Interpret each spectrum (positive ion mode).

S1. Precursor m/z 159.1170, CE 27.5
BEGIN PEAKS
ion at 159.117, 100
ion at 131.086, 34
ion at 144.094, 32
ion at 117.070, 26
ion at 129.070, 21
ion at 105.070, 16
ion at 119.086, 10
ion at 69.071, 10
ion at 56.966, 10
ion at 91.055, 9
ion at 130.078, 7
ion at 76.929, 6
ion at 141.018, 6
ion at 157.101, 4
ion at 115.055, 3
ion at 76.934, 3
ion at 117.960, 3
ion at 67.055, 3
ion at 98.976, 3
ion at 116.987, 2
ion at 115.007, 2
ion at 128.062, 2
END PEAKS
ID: The ion is C12H15+. (p = 0.99).
Annotated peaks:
159.117 = C12H15+ precursor
144.094 = C11H12+•
131.086 = C10H11+
130.078 = C10H10+•
129.070 = C10H9+
119.086 = C9H11+
117.070 = C9H9+
115.055 = C9H7+
105.070 = C8H9+
91.055 = C7H7+
69.071 = C5H9+
67.055 = C5H7+

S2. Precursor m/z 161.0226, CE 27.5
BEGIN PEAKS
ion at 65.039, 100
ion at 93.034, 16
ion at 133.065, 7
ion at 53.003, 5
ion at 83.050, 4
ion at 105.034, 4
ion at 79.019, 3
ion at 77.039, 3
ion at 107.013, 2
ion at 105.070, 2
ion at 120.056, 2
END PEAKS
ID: No annotation.

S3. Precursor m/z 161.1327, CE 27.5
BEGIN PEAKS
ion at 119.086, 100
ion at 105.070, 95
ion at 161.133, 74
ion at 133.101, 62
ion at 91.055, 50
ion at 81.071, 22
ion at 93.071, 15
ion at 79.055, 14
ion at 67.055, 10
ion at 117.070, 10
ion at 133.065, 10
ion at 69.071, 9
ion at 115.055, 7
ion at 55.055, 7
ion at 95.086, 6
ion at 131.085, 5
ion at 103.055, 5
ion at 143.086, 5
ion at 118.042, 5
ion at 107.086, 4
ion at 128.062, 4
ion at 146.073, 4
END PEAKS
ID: The ion is C12H17+. (p = 0.99).
Annotated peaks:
161.133 = C12H17+ precursor
133.101 = C10H13+
131.085 = C10H11+
119.086 = C9H11+
117.070 = C9H9+
107.086 = C8H11+
105.070 = C8H9+
103.055 = C8H7+
95.086 = C7H11+
93.071 = C7H9+
91.055 = C7H7+
81.071 = C6H9+
79.055 = C6H7+
69.071 = C5H9+
67.055 = C5H7+
55.055 = C4H7+

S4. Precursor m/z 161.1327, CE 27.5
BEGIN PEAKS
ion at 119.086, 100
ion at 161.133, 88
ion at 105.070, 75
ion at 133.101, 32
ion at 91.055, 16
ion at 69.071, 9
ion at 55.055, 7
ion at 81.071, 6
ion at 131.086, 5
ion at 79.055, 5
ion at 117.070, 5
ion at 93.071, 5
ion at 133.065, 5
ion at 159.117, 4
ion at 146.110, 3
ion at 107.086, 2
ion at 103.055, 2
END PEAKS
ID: The ion is C12H17+. (p = 0.99).
Annotated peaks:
161.133 = C12H17+ precursor
133.101 = C10H13+
131.086 = C10H11+
119.086 = C9H11+
117.070 = C9H9+
105.070 = C8H9+
93.071 = C7H9+
91.055 = C7H7+
81.071 = C6H9+
79.055 = C6H7+
69.071 = C5H9+
55.055 = C4H7+

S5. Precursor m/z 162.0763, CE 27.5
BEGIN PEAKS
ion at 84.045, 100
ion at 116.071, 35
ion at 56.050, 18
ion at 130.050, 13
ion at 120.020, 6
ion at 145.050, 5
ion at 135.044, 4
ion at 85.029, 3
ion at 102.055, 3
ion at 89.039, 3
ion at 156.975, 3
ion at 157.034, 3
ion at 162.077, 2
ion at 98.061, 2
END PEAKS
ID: Neutral formula C6H11NO4 ([M+H]+); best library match Glutamic acid gamma methyl ester, SMILES COC(=O)CCC(N)C(=O)O. Regioisomers cannot be ruled out by MS2.
Annotated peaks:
162.077 = C6H12NO4+ precursor
145.050 = C6H9O4+
130.050 = C5H8NO3+
116.071 = C5H10NO2+
102.055 = C4H8NO2+ from *CCC(N)C(=O)O
98.061 = C5H8NO+
85.029 = C4H5O2+
84.045 = C4H6NO+
56.050 = C3H6N+

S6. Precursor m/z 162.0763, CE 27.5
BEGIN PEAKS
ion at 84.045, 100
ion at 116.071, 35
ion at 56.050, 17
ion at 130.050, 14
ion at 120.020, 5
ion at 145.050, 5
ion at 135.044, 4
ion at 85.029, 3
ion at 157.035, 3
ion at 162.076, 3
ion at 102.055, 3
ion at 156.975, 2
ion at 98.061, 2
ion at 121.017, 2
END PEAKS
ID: [M+H]+, C6H11NO4, COC(=O)CCC(N)C(=O)O, Glutamic acid gamma methyl ester [level 2] No standard was run, so an isomer is possible.
Annotated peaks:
162.076 = C6H12NO4+ precursor
145.050 = C6H9O4+
130.050 = C5H8NO3+
116.071 = C5H10NO2+
102.055 = C4H8NO2+ from *CCC(N)C(=O)O
98.061 = C5H8NO+
85.029 = C4H5O2+
84.045 = C4H6NO+
56.050 = C3H6N+

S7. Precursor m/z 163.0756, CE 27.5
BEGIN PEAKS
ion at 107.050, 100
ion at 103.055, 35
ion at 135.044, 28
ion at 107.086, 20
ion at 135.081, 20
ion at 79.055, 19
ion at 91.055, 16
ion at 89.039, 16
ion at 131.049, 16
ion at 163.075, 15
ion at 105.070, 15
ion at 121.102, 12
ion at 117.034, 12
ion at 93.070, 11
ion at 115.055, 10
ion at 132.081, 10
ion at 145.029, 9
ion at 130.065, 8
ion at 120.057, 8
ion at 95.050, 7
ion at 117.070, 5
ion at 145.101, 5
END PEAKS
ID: The ion is C10H11O2+. (p = 1.00).
Annotated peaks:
163.075 = C10H11O2+ precursor
135.081 = C9H11O+
135.044 = C8H7O2+
131.049 = C9H7O+
117.070 = C9H9+
117.034 = C8H5O+
115.055 = C9H7+
107.086 = C8H11+
107.050 = C7H7O+
105.070 = C8H9+
103.055 = C8H7+
95.050 = C6H7O+
93.070 = C7H9+
91.055 = C7H7+
89.039 = C7H5+
79.055 = C6H7+

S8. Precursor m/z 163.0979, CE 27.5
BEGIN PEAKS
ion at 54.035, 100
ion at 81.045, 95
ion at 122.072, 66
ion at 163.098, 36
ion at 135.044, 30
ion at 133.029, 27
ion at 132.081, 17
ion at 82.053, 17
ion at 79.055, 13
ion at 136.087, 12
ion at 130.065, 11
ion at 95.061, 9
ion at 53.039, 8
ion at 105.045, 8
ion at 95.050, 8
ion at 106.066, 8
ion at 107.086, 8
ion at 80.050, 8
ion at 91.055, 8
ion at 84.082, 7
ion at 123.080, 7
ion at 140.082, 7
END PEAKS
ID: The ion is C8H11N4+. (p = 1.00).
Annotated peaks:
163.098 = C8H11N4+ precursor
136.087 = C7H10N3+
122.072 = C6H8N3+
106.066 = C7H8N+
105.045 = C6H5N2+
95.061 = C5H7N2+
81.045 = C4H5N2+
80.050 = C5H6N+
79.055 = C6H7+
54.035 = C3H4N+
53.039 = C4H5+

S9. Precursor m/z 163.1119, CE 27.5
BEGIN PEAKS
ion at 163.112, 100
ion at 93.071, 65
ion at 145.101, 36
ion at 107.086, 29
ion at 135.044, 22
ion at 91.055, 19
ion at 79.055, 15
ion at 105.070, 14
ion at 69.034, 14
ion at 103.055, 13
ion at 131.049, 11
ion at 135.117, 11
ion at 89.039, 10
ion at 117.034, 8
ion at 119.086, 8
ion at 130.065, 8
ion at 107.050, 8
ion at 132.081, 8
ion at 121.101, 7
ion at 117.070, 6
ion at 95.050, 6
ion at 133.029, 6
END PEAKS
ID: The ion is C11H15O+. (p = 1.00).
Annotated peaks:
163.112 = C11H15O+ precursor
145.101 = C11H13+
135.117 = C10H15+
121.101 = C9H13+
119.086 = C9H11+
117.070 = C9H9+
107.086 = C8H11+
107.050 = C7H7O+
105.070 = C8H9+
103.055 = C8H7+
95.050 = C6H7O+
93.071 = C7H9+
91.055 = C7H7+
89.039 = C7H5+
79.055 = C6H7+
69.034 = C4H5O+

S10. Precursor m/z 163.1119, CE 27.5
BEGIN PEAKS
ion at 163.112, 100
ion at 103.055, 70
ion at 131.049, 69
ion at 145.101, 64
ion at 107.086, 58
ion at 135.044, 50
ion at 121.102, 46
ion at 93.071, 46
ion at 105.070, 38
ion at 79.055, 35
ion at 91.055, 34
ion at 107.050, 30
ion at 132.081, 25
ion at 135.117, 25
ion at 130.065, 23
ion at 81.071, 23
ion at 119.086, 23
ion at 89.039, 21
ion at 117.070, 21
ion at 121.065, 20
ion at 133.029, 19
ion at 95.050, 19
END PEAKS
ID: The ion is C11H15O+. (p = 1.00).
Annotated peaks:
163.112 = C11H15O+ precursor
145.101 = C11H13+
135.117 = C10H15+
121.102 = C9H13+
121.065 = C8H9O+
119.086 = C9H11+
117.070 = C9H9+
107.086 = C8H11+
107.050 = C7H7O+
105.070 = C8H9+
103.055 = C8H7+
95.050 = C6H7O+
93.071 = C7H9+
91.055 = C7H7+
89.039 = C7H5+
81.071 = C6H9+
79.055 = C6H7+
Chance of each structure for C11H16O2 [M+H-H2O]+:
Dihydroactinidiolide, CC1(C)CCCC2(C)OC(=O)C=C12 4%
3-hydroxy-3,7-dimethyl-2,3a,4,7a-tetrahydro-1H-inden-5-one, CC1=CC(=O)CC2C1CCC2(C)O 4%
CCC(O)C=CC=CC=CC(C)=O (in silico) 3%
none of these 89%

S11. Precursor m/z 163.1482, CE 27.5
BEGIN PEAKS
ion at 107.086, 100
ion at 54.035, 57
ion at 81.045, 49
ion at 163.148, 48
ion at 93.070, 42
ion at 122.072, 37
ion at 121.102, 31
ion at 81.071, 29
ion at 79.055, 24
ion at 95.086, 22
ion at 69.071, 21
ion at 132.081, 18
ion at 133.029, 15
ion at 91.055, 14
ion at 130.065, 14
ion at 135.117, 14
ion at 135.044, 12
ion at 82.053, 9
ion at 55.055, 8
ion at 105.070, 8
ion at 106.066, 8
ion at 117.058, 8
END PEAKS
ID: The ion is C12H19+. (p = 1.00).
Annotated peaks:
163.148 = C12H19+ precursor
135.117 = C10H15+
121.102 = C9H13+
107.086 = C8H11+
105.070 = C8H9+
95.086 = C7H11+
93.070 = C7H9+
91.055 = C7H7+
81.071 = C6H9+
79.055 = C6H7+
69.071 = C5H9+
55.055 = C4H7+

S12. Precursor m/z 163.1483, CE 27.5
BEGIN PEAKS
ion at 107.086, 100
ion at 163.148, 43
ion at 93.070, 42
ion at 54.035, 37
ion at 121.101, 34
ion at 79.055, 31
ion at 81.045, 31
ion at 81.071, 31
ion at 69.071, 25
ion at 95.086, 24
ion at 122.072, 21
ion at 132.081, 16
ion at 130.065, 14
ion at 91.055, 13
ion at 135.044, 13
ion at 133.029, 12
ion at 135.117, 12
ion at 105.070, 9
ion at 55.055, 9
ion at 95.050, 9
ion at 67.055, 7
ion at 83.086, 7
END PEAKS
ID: The ion is C12H19+. (p = 1.00).
Annotated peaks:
163.148 = C12H19+ precursor
135.117 = C10H15+
121.101 = C9H13+
107.086 = C8H11+
105.070 = C8H9+
95.086 = C7H11+
93.070 = C7H9+
91.055 = C7H7+
83.086 = C6H11+
81.071 = C6H9+
79.055 = C6H7+
69.071 = C5H9+
67.055 = C5H7+
55.055 = C4H7+

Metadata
Study organism: Rhynchosia volubilis
Instrument: Q Exactive
Study: Reference metabolome of Rhynchosia volubilis, several tissues, redundant spectra removed
